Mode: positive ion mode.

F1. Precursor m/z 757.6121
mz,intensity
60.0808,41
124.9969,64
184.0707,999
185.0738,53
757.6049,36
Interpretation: Likely formula C43H85N2O6P ([M+H]+, ion C43H86N2O6P+). (p = 0.98). Eluted at 900 s. Energy setting: 20.
Peak assignments: 184.0707 = C5H15NO4P+ | 124.9969 = C4HN2O3+ | 60.0808 = C3H10N+

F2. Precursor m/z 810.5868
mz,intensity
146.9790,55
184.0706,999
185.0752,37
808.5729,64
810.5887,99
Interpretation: Likely formula C46H84NO8P ([M+H]+, ion C46H85NO8P+). (p = 0.93). Eluted at 907 s. Energy setting: 20.
Peak assignments: 810.5887 = precursor | 184.0706 = C5H15NO4P+

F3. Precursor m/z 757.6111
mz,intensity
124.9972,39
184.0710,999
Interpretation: Likely formula C43H85N2O6P ([M+H]+, ion C43H86N2O6P+). (p = 0.99). Eluted at 907 s. Energy setting: 20.
Peak assignments: 184.0710 = C5H15NO4P+

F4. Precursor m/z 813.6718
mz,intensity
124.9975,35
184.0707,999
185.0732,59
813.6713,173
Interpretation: Lipid SM 42:2;O2 (C47H93N2O6P, [M+H]+); chains and positions are not fixed. (p = 0.95). Eluted at 908 s. Energy setting: 20.
Peak assignments: 813.6713 = precursor | 184.0707 = C5H15NO4P+

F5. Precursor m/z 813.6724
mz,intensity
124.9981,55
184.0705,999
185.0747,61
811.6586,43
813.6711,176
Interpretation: Lipid SM 42:2;O2 (C47H93N2O6P, [M+H]+); chains and positions are not fixed. (p = 0.95). Eluted at 908 s. Energy setting: 20.
Peak assignments: 813.6711 = precursor | 184.0705 = C5H15NO4P+

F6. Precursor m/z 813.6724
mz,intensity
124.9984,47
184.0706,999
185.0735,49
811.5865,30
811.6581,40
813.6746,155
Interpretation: Lipid SM 42:2;O2 (C47H93N2O6P, [M+H]+); chains and positions are not fixed. (p = 0.95). Eluted at 909 s. Energy setting: 20.
Peak assignments: 813.6746 = precursor | 184.0706 = C5H15NO4P+

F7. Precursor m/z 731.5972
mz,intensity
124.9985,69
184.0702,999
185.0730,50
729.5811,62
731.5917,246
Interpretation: Fragments are those of a sphingomyelin. Mass fits SM 36:1;O2, C41H83N2O6P, as [M+H]+. Eluted at 912 s. Energy setting: 20.
Peak assignments: 184.0702 = C5H15NO4P+

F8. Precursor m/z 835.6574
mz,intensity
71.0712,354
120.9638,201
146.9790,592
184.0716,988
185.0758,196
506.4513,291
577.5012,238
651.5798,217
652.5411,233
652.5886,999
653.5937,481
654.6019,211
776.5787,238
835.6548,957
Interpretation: The ion is C47H93N2NaO6P+. This ion alone may not settle the call. (p = 0.96). Eluted at 916 s. Energy setting: 20.

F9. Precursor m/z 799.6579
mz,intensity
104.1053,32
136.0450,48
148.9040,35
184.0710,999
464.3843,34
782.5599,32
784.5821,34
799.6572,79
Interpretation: Lipid SM 41:2;O2 (C46H91N2O6P, [M+H]+); chains and positions are not fixed. (p = 0.92). Eluted at 916 s. Energy setting: 20.
Peak assignments: 799.6572 = precursor | 184.0710 = C5H15NO4P+

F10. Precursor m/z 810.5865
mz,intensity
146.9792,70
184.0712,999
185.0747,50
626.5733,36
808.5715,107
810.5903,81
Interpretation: Likely formula C46H84NO8P ([M+H]+, ion C46H85NO8P+). (p = 0.91). Eluted at 919 s. Energy setting: 20.
Peak assignments: 810.5903 = precursor | 184.0712 = C5H15NO4P+

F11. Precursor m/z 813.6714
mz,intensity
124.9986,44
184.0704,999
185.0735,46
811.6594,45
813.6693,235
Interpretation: Lipid SM 42:2;O2 (C47H93N2O6P, [M+H]+); chains and positions are not fixed. (p = 0.95). Eluted at 921 s. Energy setting: 20.
Peak assignments: 184.0704 = C5H15NO4P+

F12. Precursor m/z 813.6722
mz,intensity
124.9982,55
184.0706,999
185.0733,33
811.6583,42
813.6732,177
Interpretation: Lipid SM 42:2;O2 (C47H93N2O6P, [M+H]+); chains and positions are not fixed. (p = 0.95). Eluted at 921 s. Energy setting: 20.
Peak assignments: 813.6732 = precursor | 184.0706 = C5H15NO4P+

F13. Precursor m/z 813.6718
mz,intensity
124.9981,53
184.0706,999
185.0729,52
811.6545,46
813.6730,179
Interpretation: Lipid SM 42:2;O2 (C47H93N2O6P, [M+H]+); chains and positions are not fixed. (p = 0.95). Eluted at 922 s. Energy setting: 20.
Peak assignments: 813.6730 = precursor | 184.0706 = C5H15NO4P+

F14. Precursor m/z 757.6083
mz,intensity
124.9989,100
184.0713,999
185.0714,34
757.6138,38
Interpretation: Lipid SM 38:2;O2 (C43H85N2O6P, [M+H]+); chains and positions are not fixed. (p = 0.92). Eluted at 922 s. Energy setting: 20.
Peak assignments: 757.6138 = precursor | 184.0713 = C5H15NO4P+

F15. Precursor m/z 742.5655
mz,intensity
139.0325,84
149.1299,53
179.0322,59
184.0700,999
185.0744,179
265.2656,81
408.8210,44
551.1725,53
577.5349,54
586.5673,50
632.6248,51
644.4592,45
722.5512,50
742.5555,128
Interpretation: ether phosphatidylcholine; PC O-34:3; C42H80NO7P; [M+H]+. Eluted at 923 s. Energy setting: 20.
Peak assignments: 644.4592 = C35H67NO7P+ (loss of C7H14) | 179.0322 = C9H7O4+ | 149.1299 = C11H17+

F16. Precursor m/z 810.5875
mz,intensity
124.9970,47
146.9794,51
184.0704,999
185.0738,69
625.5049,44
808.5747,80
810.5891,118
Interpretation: Likely formula C46H84NO8P ([M+H]+, ion C46H85NO8P+). (p = 0.93). Eluted at 926 s. Energy setting: 20.
Peak assignments: 810.5891 = precursor | 184.0704 = C5H15NO4P+

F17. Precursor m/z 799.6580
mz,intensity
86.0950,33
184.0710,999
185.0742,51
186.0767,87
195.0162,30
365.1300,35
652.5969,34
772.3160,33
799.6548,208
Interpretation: Lipid SM 41:2;O2 (C46H91N2O6P, [M+H]+); chains and positions are not fixed. (p = 0.92). Eluted at 929 s. Energy setting: 20.
Peak assignments: 184.0710 = C5H15NO4P+

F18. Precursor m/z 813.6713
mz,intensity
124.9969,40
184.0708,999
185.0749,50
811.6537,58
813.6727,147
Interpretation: Lipid SM 42:2;O2 (C47H93N2O6P, [M+H]+); chains and positions are not fixed. (p = 0.91). Eluted at 934 s. Energy setting: 20.
Peak assignments: 813.6727 = precursor | 184.0708 = C5H15NO4P+ | 124.9969 = C4HN2O3+

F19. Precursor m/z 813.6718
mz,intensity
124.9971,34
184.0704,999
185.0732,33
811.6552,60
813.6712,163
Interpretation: Lipid SM 42:2;O2 (C47H93N2O6P, [M+H]+); chains and positions are not fixed. (p = 0.91). Eluted at 934 s. Energy setting: 20.
Peak assignments: 813.6712 = precursor | 184.0704 = C5H15NO4P+

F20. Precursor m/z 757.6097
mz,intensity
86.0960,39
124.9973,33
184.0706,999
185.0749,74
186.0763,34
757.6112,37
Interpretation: Likely formula C43H85N2O6P ([M+H]+, ion C43H86N2O6P+). Class: Sphingolipids. (p = 0.98). Eluted at 937 s. Energy setting: 20.
Peak assignments: 757.6112 = precursor | 184.0706 = C5H15NO4P+

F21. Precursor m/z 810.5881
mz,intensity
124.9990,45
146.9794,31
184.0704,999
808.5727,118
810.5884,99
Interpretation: Likely formula C46H84NO8P ([M+H]+, ion C46H85NO8P+). (p = 0.93). Eluted at 938 s. Energy setting: 20.
Peak assignments: 810.5884 = precursor | 184.0704 = C5H15NO4P+ | 124.9990 = C2H6O4P+

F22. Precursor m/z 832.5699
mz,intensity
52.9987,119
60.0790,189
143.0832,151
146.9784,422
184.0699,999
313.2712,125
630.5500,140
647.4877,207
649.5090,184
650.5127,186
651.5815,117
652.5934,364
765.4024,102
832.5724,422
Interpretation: The ion is C46H84NNaO8P+. Class: Glycerophospholipids. This ion alone may not settle the call. (p = 0.91). Eluted at 939 s. Energy setting: 20.
Peak assignments: 832.5724 = precursor | 313.2712 = C19H37O3+ | 60.0790 = C3H10N+ | 52.9987 = CH2NaO+

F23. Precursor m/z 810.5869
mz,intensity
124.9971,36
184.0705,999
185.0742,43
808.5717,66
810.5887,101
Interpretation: Likely formula C46H84NO8P ([M+H]+, ion C46H85NO8P+). (p = 0.93). Eluted at 939 s. Energy setting: 20.
Peak assignments: 810.5887 = precursor | 184.0705 = C5H15NO4P+

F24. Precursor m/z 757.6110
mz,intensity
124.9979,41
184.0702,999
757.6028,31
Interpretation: Lipid SM 38:2;O2 (C43H85N2O6P, [M+H]+); chains and positions are not fixed. (p = 0.94). Eluted at 940 s. Energy setting: 20.
Peak assignments: 184.0702 = C5H15NO4P+

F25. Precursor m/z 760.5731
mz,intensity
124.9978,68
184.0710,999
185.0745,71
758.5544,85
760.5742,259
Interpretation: Likely formula C42H82NO8P ([M+H]+, ion C42H83NO8P+). Class: Glycerophospholipids. (p = 0.95). Eluted at 944 s. Energy setting: 20.
Peak assignments: 760.5742 = precursor | 184.0710 = C5H15NO4P+ | 124.9978 = C2H6O4P+

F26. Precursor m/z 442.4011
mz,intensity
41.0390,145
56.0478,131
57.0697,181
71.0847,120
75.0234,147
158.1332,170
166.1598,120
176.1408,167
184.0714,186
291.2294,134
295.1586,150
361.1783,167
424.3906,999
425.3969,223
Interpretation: C30H52NO+ fits the precursor and fragments; [M+H]+ of C30H51NO. Structure not assigned. Eluted at 944 s. Energy setting: 20.
Peak assignments: 424.3906 = C30H50N+ (loss of H2O) | 176.1408 = C12H18N+ | 166.1598 = C11H20N+ | 71.0847 = C5H11+ | 57.0697 = C4H9+ | 56.0478 = C3H6N+ | 41.0390 = C3H5+

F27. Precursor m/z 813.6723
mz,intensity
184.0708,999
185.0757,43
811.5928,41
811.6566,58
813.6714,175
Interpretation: Lipid SM 42:2;O2 (C47H93N2O6P, [M+H]+); chains and positions are not fixed. (p = 0.91). Eluted at 947 s. Energy setting: 20.
Peak assignments: 813.6714 = precursor | 184.0708 = C5H15NO4P+

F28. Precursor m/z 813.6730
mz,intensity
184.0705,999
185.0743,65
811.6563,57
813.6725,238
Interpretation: Lipid SM 42:2;O2 (C47H93N2O6P, [M+H]+); chains and positions are not fixed. (p = 0.91). Eluted at 947 s. Energy setting: 20.
Peak assignments: 813.6725 = precursor | 184.0705 = C5H15NO4P+

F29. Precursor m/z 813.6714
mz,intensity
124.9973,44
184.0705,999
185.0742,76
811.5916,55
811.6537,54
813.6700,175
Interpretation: Lipid SM 42:2;O2 (C47H93N2O6P, [M+H]+); chains and positions are not fixed. (p = 0.91). Eluted at 948 s. Energy setting: 20.
Peak assignments: 184.0705 = C5H15NO4P+

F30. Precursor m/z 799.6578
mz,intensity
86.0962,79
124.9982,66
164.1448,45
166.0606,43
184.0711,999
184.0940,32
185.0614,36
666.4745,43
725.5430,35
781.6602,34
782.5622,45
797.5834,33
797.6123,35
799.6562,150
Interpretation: Lipid SM 41:2;O2 (C46H91N2O6P, [M+H]+); chains and positions are not fixed. (p = 0.91). Eluted at 949 s. Energy setting: 20.
Peak assignments: 799.6562 = precursor | 184.0711 = C5H15NO4P+ | 166.0606 = C5H13NO3P+ | 86.0962 = C5H12N+

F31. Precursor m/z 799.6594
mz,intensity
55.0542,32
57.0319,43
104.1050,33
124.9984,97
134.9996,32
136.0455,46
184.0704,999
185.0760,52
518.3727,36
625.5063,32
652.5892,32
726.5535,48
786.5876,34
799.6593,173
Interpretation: sphingomyelin; SM 41:2;O2; C46H91N2O6P; [M+H]+. Eluted at 950 s. Energy setting: 20.
Peak assignments: 799.6593 = precursor | 184.0704 = C5H15NO4P+ | 57.0319 = C3H5O+

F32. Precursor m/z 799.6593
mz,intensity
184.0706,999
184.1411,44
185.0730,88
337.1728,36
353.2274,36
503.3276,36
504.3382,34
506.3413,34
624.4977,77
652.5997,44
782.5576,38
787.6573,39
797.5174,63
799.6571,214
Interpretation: [M+H]+ of SM 41:2;O2, C46H91N2O6P (rule-based lipid annotation). Eluted at 952 s. Energy setting: 20.
Peak assignments: 799.6571 = precursor | 652.5997 = C44H78NO2+ | 184.0706 = C5H15NO4P+

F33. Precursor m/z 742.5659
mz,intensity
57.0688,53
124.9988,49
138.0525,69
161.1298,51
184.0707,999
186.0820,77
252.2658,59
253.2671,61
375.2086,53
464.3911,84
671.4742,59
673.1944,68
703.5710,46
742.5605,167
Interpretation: ether phosphatidylcholine; PC O-34:3; C42H80NO7P; [M+H]+. Eluted at 953 s. Energy setting: 20.
Peak assignments: 252.2658 = C17H34N+ | 184.0707 = C5H15NO4P+ | 161.1298 = C12H17+ | 138.0525 = C7H8NO2+ | 124.9988 = C2H6O4P+ | 57.0688 = C4H9+

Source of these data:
Organism or sample type: Homo sapiens
Mass spectrometer: Bruker TIMS tof MS
Preparation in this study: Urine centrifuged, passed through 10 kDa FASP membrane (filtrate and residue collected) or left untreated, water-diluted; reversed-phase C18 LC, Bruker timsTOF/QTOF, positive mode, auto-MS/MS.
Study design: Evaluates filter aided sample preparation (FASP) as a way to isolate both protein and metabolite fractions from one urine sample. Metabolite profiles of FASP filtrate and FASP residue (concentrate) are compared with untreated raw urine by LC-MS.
Run details: material: urine; extract: FASP filtrate; factor: Metabolite peak Area; sample source: Urine
Title: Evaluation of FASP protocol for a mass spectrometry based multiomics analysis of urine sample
